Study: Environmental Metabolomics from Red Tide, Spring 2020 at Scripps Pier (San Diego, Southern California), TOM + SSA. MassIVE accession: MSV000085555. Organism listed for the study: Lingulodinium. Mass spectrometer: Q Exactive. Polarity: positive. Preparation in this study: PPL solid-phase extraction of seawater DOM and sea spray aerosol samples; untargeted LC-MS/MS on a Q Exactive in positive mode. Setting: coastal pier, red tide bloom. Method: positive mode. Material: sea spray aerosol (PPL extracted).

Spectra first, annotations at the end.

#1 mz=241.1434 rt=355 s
205.1223|100 <C13H17O2+ loss of 2 H2O>, 223.1329|74 <C13H19O3+ loss of H2O>, 177.1274|60 <C12H17O+ loss of CH2O2 + H2O>, 195.1381|37 <C12H19O2+ loss of CH2O2>, 159.1168|29 <C12H15+ loss of CH6O4>, 123.0806|27, 241.1430|25 <C13H21O4+ (precursor)>, 127.0755|25 <C7H11O2+ loss of C6H10O2>, 107.0859|24 <C8H11+ loss of C5H10O4>, 145.1012|24 <C11H13+ loss of C2H8O4>, 121.1014|23, 163.1117|23 <C11H15O+ loss of C2H6O3>, 187.1118|22 <C13H15O+ loss of 3 H2O>, 109.1015|22 <C8H13+ loss of C5H8O4>, 135.1169|21 <C10H15+ loss of C3H6O4>, 81.0705|21 <C6H9+ loss of C7H12O4>, 149.0962|21 <C10H13O+ loss of C3H8O3>, 93.0704|19 <C7H9+ loss of C6H12O4>, 95.0860|19 <C7H11+ loss of C6H10O4>, 119.0857|18 <C9H11+ loss of C4H10O4>, 99.0445|18 <C5H7O2+ loss of C8H14O2>, 113.0600|17 <C6H9O2+ loss of C7H12O2>
#2 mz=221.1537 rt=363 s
221.1528|100 <C14H21O2+ (precursor)>, 179.1067|78 <C11H15O2+ loss of C3H6>, 161.0598|65, 203.1430|56 <C14H19O+ loss of H2O>, 133.1013|53, 161.0961|52 <C11H13O+ loss of C3H8O>, 161.1325|51 <C12H17+ loss of C2H4O2>, 175.1118|51 <C12H15O+ loss of C2H6O>, 119.0859|50 <C9H11+ loss of C5H10O2>, 105.0702|49 <C8H9+ loss of C6H12O2>, 163.1118|46 <C11H15O+ loss of C3H6O>, 203.1068|41, 185.0599|37, 137.0962|35, 147.1169|35 <C11H15+ loss of C3H6O2>, 203.0704|32, 95.0860|32 <C7H11+ loss of C7H10O2>, 107.0859|32 <C8H11+ loss of C6H10O2>, 123.0806|30, 121.1014|28, 93.0703|26 <C7H9+ loss of C7H12O2>, 159.1168|25 <C12H15+ loss of C2H6O2>
#3 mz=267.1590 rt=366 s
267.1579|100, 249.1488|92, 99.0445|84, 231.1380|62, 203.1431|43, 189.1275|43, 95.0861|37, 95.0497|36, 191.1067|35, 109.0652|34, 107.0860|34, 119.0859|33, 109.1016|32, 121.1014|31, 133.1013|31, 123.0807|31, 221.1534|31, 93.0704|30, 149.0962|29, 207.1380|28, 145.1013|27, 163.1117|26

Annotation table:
1 (241.1434): Composition C13H21O4+; not identified further. (p = 1.00)
2 (221.1537): Composition C14H21O2+; not identified further.
3 (267.1590): Unknown.
